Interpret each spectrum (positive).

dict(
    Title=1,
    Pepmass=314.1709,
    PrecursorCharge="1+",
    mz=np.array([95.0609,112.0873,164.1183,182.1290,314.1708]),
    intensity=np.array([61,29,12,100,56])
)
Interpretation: Likely formula C14H23N3O5 ([M+H]+, ion C14H24N3O5+). Retention time: 281 s.

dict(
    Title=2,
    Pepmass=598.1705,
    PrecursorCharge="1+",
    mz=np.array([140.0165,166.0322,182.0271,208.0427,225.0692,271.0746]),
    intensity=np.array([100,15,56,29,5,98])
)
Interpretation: C24H27F3N7O6S+ fits the precursor and fragments; [M+H]+ of C24H26F3N7O6S. Structure not assigned. Retention time: 285 s.

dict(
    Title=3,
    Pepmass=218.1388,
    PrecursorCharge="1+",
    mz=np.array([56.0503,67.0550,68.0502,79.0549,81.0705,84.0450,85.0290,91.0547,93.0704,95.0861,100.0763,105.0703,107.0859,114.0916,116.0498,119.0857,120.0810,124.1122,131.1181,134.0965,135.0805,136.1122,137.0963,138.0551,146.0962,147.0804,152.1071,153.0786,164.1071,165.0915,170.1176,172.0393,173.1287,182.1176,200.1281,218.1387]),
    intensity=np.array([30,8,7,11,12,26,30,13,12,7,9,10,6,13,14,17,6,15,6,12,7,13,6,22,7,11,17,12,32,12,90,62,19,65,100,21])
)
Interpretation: The ion is C10H20NO4+. Retention time: 285 s.

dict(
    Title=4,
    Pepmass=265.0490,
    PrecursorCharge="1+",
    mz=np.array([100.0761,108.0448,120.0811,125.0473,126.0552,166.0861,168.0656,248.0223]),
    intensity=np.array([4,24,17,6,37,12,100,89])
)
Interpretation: Likely formula C8H9NO6S ([M+NH4]+, ion C8H13N2O6S+). Likely class: Organic sulfuric acids and derivatives. Retention time: 289 s.
Candidates for C8H9NO6S [M+NH4]+, with the chance of each: (5-acetamido-2-hydroxyphenyl) hydrogen sulfate, CC(=O)Nc1ccc(O)c(OS(=O)(=O)O)c1, p=0.17; CC(=O)Nc1ccc(OS(=O)(=O)O)c(O)c1 (in silico), p=0.11; 4-(acetylamino)-3-hydroxyphenyl hydrogen sulfate, CC(=O)Nc1ccc(OS(=O)(=O)O)cc1O, p=0.05; something else, p=0.67

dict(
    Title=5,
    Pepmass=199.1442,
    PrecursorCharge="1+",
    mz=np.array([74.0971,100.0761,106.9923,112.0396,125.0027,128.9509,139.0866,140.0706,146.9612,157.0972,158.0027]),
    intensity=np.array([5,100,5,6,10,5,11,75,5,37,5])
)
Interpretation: The ion is C10H19N2O2+. Retention time: 289 s.

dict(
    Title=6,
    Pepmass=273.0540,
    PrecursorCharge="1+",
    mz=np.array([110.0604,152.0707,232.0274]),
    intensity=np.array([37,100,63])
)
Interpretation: Fragments: 232.0274 C8H10NO5S+, 152.0707 C8H10NO2+, 110.0604 C6H8NO+. The ion is C10H13N2O5S+. Retention time: 293 s.

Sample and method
Organism: Homo sapiens
Study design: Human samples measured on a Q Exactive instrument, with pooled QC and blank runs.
Run details: method: Q Exactive
Title: data grenoble-08-06-2020-blabla
